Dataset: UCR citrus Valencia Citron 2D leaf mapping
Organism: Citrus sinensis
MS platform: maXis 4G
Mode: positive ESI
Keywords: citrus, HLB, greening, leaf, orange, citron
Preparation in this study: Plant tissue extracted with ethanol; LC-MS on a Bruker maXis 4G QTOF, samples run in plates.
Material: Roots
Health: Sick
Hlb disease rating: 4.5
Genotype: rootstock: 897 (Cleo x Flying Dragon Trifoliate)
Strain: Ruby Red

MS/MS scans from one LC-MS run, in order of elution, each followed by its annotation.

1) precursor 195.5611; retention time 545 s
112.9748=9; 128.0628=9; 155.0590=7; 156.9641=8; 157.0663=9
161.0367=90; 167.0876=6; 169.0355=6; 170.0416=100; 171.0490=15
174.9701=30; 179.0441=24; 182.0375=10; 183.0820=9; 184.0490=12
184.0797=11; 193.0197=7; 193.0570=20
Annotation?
Unassigned.

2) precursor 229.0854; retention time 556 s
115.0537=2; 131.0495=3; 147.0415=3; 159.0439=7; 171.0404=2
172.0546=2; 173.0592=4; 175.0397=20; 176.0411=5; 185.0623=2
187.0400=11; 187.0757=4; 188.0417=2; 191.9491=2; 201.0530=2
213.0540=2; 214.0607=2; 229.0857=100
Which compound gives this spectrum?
Ion formula C14H13O3+; adduct and structure open.
Fragment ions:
- 229.0857: C14H13O3+ precursor
- 213.0540: C13H9O3+ loss of CH4
- 201.0530: C12H9O3+ loss of C2H4
- 187.0757: C12H11O2+ loss of C2H2O
- 187.0400: C11H7O3+ loss of C3H6
- 175.0397: C10H7O3+ loss of C4H6
- 173.0592: C11H9O2+ loss of C3H4O
- 159.0439: C10H7O2+ loss of C4H6O
- 131.0495: C9H7O+ loss of C5H6O2
- 115.0537: C9H7+ loss of C5H6O3

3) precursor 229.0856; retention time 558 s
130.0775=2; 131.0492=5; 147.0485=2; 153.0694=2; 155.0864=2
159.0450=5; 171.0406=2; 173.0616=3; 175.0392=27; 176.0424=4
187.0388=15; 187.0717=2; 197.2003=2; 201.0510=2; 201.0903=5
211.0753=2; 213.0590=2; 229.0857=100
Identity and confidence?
Ion formula C14H13O3+; adduct and structure open.
Fragment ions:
- 229.0857: C14H13O3+ precursor
- 211.0753: C14H11O2+ loss of H2O
- 201.0903: C13H13O2+ loss of CO
- 187.0388: C11H7O3+ loss of C3H6
- 175.0392: C10H7O3+ loss of C4H6
- 159.0450: C10H7O2+ loss of C4H6O
- 155.0864: C12H11+ loss of C2H2O3
- 153.0694: C12H9+ loss of C2H4O3
- 131.0492: C9H7O+ loss of C5H6O2

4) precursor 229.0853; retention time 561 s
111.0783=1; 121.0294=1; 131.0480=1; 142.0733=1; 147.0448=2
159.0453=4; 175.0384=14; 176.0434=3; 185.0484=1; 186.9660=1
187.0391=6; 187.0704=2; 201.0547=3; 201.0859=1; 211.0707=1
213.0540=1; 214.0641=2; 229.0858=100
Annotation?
Ion formula C14H13O3+; adduct and structure open.
Fragment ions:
- 229.0858: C14H13O3+ precursor
- 213.0540: C13H9O3+ loss of CH4
- 201.0547: C12H9O3+ loss of C2H4
- 187.0391: C11H7O3+ loss of C3H6
- 175.0384: C10H7O3+ loss of C4H6
- 159.0453: C10H7O2+ loss of C4H6O
- 147.0448: C9H7O2+ loss of C5H6O
- 131.0480: C9H7O+ loss of C5H6O2
- 121.0294: C7H5O2+ loss of C7H8O

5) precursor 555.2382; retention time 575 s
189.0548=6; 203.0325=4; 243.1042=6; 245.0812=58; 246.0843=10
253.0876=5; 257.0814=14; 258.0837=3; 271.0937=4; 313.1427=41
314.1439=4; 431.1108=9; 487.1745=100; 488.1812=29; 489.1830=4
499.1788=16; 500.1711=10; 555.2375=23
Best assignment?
Ion C34H35O7+, likely [M+H]+ of C34H34O7; structure open.
Fragment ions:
- 555.2375: C34H35O7+ precursor
- 499.1788: C30H27O7+ loss of C4H8
- 487.1745: C29H27O7+ loss of C5H8
- 431.1108: C25H19O7+ loss of C9H16
- 313.1427: C19H21O4+
- 257.0814: C15H13O4+
- 253.0876: C16H13O3+
- 245.0812: C14H13O4+
- 189.0548: C11H9O3+

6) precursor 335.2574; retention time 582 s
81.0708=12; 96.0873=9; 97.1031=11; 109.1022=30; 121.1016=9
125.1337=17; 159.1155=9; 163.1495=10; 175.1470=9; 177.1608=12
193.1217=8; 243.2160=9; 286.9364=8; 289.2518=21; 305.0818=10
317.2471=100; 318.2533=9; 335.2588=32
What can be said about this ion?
Ion formula C21H35O3+; adduct and structure open.
Fragment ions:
- 335.2588: C21H35O3+ precursor
- 317.2471: C21H33O2+ loss of H2O
- 289.2518: C20H33O+ loss of CH2O2
- 193.1217: C12H17O2+ loss of C9H18O
- 175.1470: C13H19+ loss of C8H16O3
- 163.1495: C12H19+ loss of C9H16O3
- 159.1155: C12H15+ loss of C9H20O3
- 125.1337: C9H17+
- 121.1016: C9H13+
- 109.1022: C8H13+
- 81.0708: C6H9+

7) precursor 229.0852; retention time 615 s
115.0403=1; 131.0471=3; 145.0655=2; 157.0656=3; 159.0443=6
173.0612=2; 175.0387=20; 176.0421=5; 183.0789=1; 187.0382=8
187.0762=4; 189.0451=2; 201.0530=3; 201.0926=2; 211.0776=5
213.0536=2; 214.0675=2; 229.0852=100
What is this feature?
Ion formula C14H13O3+; adduct and structure open.
Fragment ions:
- 229.0852: C14H13O3+ precursor
- 213.0536: C13H9O3+ loss of CH4
- 201.0926: C13H13O2+ loss of CO
- 201.0530: C12H9O3+ loss of C2H4
- 187.0762: C12H11O2+ loss of C2H2O
- 187.0382: C11H7O3+ loss of C3H6
- 183.0789: C13H11O+ loss of CH2O2
- 175.0387: C10H7O3+ loss of C4H6
- 159.0443: C10H7O2+ loss of C4H6O
- 157.0656: C11H9O+ loss of C3H4O2
- 145.0655: C10H9O+ loss of C4H4O2
- 115.0403: C5H7O3+ loss of C9H6

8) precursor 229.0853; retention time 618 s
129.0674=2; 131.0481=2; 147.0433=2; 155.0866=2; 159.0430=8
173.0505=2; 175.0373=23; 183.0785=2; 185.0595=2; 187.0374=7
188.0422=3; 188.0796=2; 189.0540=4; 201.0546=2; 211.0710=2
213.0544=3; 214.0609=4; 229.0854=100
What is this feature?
Ion C14H13O3+, likely [M+H]+ of C14H12O3; structure open.
Fragment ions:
- 229.0854: C14H13O3+ precursor
- 213.0544: C13H9O3+ loss of CH4
- 201.0546: C12H9O3+ loss of C2H4
- 189.0540: C11H9O3+ loss of C3H4
- 187.0374: C11H7O3+ loss of C3H6
- 185.0595: C12H9O2+ loss of C2H4O
- 175.0373: C10H7O3+ loss of C4H6
- 159.0430: C10H7O2+ loss of C4H6O
- 155.0866: C12H11+ loss of C2H2O3
- 147.0433: C9H7O2+ loss of C5H6O
- 131.0481: C9H7O+ loss of C5H6O2
Structure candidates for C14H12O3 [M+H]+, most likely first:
- Seselin, CC1(C)C=Cc2c(ccc3ccc(=O)oc23)O1: 19%
- Xanthyletin, CC1(C)C=Cc2cc3ccc(=O)oc3cc2O1: 11%
- not listed: 70%

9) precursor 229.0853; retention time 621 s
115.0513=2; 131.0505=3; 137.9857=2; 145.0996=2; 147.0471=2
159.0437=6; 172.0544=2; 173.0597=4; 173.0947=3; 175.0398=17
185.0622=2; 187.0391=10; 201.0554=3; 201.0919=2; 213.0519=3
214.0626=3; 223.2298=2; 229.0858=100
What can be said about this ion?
Ion C14H13O3+, likely [M+H]+ of C14H12O3; structure open.
Fragment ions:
- 229.0858: C14H13O3+ precursor
- 201.0919: C13H13O2+ loss of CO
- 201.0554: C12H9O3+ loss of C2H4
- 187.0391: C11H7O3+ loss of C3H6
- 175.0398: C10H7O3+ loss of C4H6
- 173.0947: C12H13O+ loss of C2O2
- 173.0597: C11H9O2+ loss of C3H4O
- 159.0437: C10H7O2+ loss of C4H6O
- 145.0996: C11H13+ loss of C3O3
- 131.0505: C9H7O+ loss of C5H6O2
Structure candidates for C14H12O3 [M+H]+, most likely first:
- Seselin, CC1(C)C=Cc2c(ccc3ccc(=O)oc23)O1: 18%
- Xanthyletin, CC1(C)C=Cc2cc3ccc(=O)oc3cc2O1: 11%
- not listed: 71%

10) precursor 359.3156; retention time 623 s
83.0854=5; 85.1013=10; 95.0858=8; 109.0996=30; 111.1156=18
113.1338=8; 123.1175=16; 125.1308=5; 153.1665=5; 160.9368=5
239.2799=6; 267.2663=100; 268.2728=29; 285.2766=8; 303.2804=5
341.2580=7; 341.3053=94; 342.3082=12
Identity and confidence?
Ion formula C21H43O4+; adduct and structure open. Likely class: Glycerolipids.
Fragment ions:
- 341.3053: C21H41O3+ loss of H2O
- 285.2766: C18H37O2+ loss of C3H6O2
- 267.2663: C18H35O+ loss of C3H8O3
- 125.1308: C9H17+
- 123.1175: C9H15+
- 113.1338: C8H17+
- 111.1156: C8H15+
- 109.0996: C8H13+
- 95.0858: C7H11+
- 85.1013: C6H13+
- 83.0854: C6H11+

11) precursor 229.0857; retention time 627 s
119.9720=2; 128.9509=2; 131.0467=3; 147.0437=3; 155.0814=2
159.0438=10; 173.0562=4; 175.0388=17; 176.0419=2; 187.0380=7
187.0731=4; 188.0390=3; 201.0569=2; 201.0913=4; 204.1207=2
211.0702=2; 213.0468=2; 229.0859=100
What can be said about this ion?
Ion formula C14H13O3+; adduct and structure open.
Fragment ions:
- 229.0859: C14H13O3+ precursor
- 201.0913: C13H13O2+ loss of CO
- 187.0380: C11H7O3+ loss of C3H6
- 175.0388: C10H7O3+ loss of C4H6
- 159.0438: C10H7O2+ loss of C4H6O
- 147.0437: C9H7O2+ loss of C5H6O
Structure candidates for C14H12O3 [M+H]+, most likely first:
- 7-ethenoxy-8-[(E)-prop-1-enyl]chromen-2-one, C=COc1ccc2ccc(=O)oc2c1C=CC: 14%
- 2-prop-1-en-2-yl-2,3-dihydrofuro[2,3-g]chromen-6-one, C=C(C)C1Cc2cc3oc(=O)ccc3cc2O1: 7%
- not listed: 79%

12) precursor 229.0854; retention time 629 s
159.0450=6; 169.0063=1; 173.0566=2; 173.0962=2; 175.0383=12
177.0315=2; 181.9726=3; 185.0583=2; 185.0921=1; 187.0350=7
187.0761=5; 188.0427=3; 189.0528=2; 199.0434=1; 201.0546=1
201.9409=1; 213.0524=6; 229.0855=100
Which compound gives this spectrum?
Ion C14H13O3+, likely [M+H]+ of C14H12O3; structure open. Likely class: Coumarins and derivatives.
Fragment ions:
- 229.0855: C14H13O3+ precursor
- 201.0546: C12H9O3+ loss of C2H4
- 189.0528: C11H9O3+ loss of C3H4
- 187.0761: C12H11O2+ loss of C2H2O
- 185.0583: C12H9O2+ loss of C2H4O
- 175.0383: C10H7O3+ loss of C4H6
- 173.0962: C12H13O+ loss of C2O2
- 159.0450: C10H7O2+ loss of C4H6O
Structure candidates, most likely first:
- Marmesin, CC(C)(O)C1Cc2cc3ccc(=O)oc3cc2O1 as [M+H-H2O]+: 4%
- 2-prop-1-en-2-yl-2,3-dihydrofuro[2,3-g]chromen-6-one, C=C(C)C1Cc2cc3oc(=O)ccc3cc2O1 as [M+H]+: 4%
- angenomalin, C=C(C)C1Cc2c(ccc3ccc(=O)oc23)O1 as [M+H]+: 3%
- not listed: 89%
